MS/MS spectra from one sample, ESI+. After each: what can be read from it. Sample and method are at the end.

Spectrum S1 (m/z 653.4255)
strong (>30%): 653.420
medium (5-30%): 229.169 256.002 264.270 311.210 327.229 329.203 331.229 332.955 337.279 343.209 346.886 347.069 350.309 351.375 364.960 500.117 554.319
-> No confident match or formula. RT = 10.4 min

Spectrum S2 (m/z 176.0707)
strong (>30%): 130.065 [C9H8N+ (CH2O2 lost)] 158.060 [C10H8NO+ (H2O lost)]
medium (5-30%): 103.052 118.062 127.011 128.047 [C9H6N+ (CH4O2 lost)] 131.046 131.068 133.007 135.022 136.927 137.053 144.043 [C9H6NO+ (CH4O lost)] 149.010 160.075 174.045 174.134 176.071 [precursor]
-> Ion C10H10NO2+, likely [M+H]+ of C10H9NO2; structure open. RT = 3.5 min.
Structure candidates for C10H9NO2 [M+H]+, most likely first: 7-hydroxy-4-methyl-1H-quinolin-2-one, Cc1cc(=O)[nH]c2cc(O)ccc12 0.07 | Indole-3-acetic acid, O=C(O)Cc1c[nH]c2ccccc12 0.05 | 3-methyl-quinolin-2,8-diol, Cc1cc2cccc(O)c2nc1O 0.05 | not listed 0.83

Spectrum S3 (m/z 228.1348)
strong (>30%): 141.102 [C7H13N2O+ (C3H5NO2 lost)] 211.107 [C10H15N2O3+ (NH3 lost)]
medium (5-30%): 98.096 [C6H12N+] 113.033 [C4H5N2O2+] 113.107 [C6H13N2+] 115.966 169.095 [C8H13N2O2+ (C2H5NO lost)] 186.954 212.110 228.134 [precursor]
weak (<5%): 96.086 124.071 142.103 145.955 163.940 170.105 183.090 192.934
-> Ion C10H18N3O3+, likely [M+H]+ of C10H17N3O3; structure open. Likely class: Carboxylic acids and derivatives. RT = 0.9 min.
Structure candidates for C10H17N3O3 [M+H]+, most likely first: CC(C)CC1NC(=O)C(CC(N)=O)NC1=O 0.11 | Cordycedipeptide A, CCC(C)C1NC(=O)C(CC(N)=O)NC1=O 0.09 | not listed 0.80

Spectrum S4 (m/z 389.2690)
strong (>30%): 297.185 335.236 [C24H31O+ (3 H2O lost)] 353.245 [C24H33O2+ (2 H2O lost)] 371.258 [C24H35O3+ (H2O lost)] 389.267 [precursor]
medium (5-30%): 133.100 [C10H13+] 135.119 169.103 [C13H13+] 173.096 [C12H13O+] 188.081 197.130 [C15H17+] 225.164 [C17H21+] 271.167 [C18H23O2+] 272.167 317.227 [C24H29+ (H8O4 lost)] 336.242 354.245 372.257
-> Ion formula C24H37O4+; adduct and structure open. Likely class: Steroids and steroid derivatives. RT = 6.5 min.
Structure candidates for C24H36O4 [M+H]+, most likely first: 3,12-Diketocholanic acid, CC(CCC(=O)O)C1CCC2C3CCC4CC(=O)CCC4(C)C3CC(=O)C12C 0.20 | not listed 0.80

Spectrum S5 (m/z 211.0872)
strong (>30%): 169.075 [C11H9N2+ (C2H2O lost)] 193.073 [C13H9N2+ (H2O lost)] 211.086 [precursor]
medium (5-30%): 115.057 140.051 142.062 167.060 [C11H7N2+ (C2H4O lost)] 168.067 170.078 192.069
weak (<5%): 131.083 138.134 140.964 154.075 183.053 [C11H7N2O+ (C2H4 lost)] 185.072 [C11H9N2O+ (C2H2 lost)] 189.053 194.078
-> C13H10N2O, seen as [M+H]+; assigned to 1-acetyl beta carboline, CC(=O)c1nccc2c1[nH]c1ccccc12. Likely class: Harmala alkaloids. RT = 6.2 min.
Structure candidates for C13H10N2O [M+H]+, most likely first: 1-acetyl beta carboline, CC(=O)c1nccc2c1[nH]c1ccccc12 0.90 | not listed 0.10

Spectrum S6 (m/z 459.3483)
strong (>30%): 145.101 [C11H13+] 173.133 [C13H17+] 177.163 [C13H21+] 187.149 [C14H19+] 203.178 [C15H23+] 233.155 [C15H21O2+] 423.326 [C29H43O2+ (2 H2O lost)] 441.335 [C29H45O3+ (H2O lost)] 459.346 [precursor]
medium (5-30%): 119.086 [C9H11+] 121.099 161.132 [C12H17+] 201.165 [C15H21+] 231.138 [C15H19O2+] 266.174 413.333 442.341 457.276
-> Ion formula C29H47O4+; adduct and structure open. RT = 9.4 min

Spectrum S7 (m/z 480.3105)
strong (>30%): 339.289 [C21H39O3+] 419.259 [C21H40O6P+ (C2H7NO lost)] 462.296 [C23H45NO6P+ (H2O lost)] 480.309 [precursor]
medium (5-30%): 124.998 [C2H6O4P+] 126.102 198.049 216.061 [C5H15NO6P+] 243.283 260.216 308.291 [C20H38NO+] 340.289 341.264 [C20H37O4+] 366.013 426.006 432.318 438.173 460.253
-> Ion formula C23H47NO7P+; adduct and structure open. Likely class: Glycerophospholipids. RT = 9.3 min

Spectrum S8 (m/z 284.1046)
strong (>30%): 167.060 [C11H7N2+] 185.070 [C11H9N2O+ (C4H5NO2 lost)] 238.096 [C14H12N3O+ (CH2O2 lost)] 284.103 [precursor]
medium (5-30%): 130.159 131.010 140.048 [C10H6N+] 168.060 186.076 187.075 188.067 195.055 [C12H7N2O+ (C3H7NO2 lost)] 196.101 213.062 239.103 246.104 260.058 282.276
-> Ion C15H14N3O3+, likely [M+H]+ of C15H13N3O3; structure open. RT = 6.4 min.
Structure candidates for C15H13N3O3 [M+H]+, most likely first: 2-(9H-pyrido[3,4-b]indole-3-carbonylamino)propanoic acid, CC(NC(=O)c1cc2c(cn1)[nH]c1ccccc12)C(=O)O 0.51 | CC(NC(=O)c1nccc2c1[nH]c1ccccc12)C(=O)O (in silico) 0.08 | not listed 0.41

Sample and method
Source given for the study: mixed oral bacterial isolates
MS platform: maXis
Preparation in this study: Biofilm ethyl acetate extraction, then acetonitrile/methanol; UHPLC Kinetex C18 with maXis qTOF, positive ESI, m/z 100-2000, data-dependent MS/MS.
Material: biofilm extract
Title: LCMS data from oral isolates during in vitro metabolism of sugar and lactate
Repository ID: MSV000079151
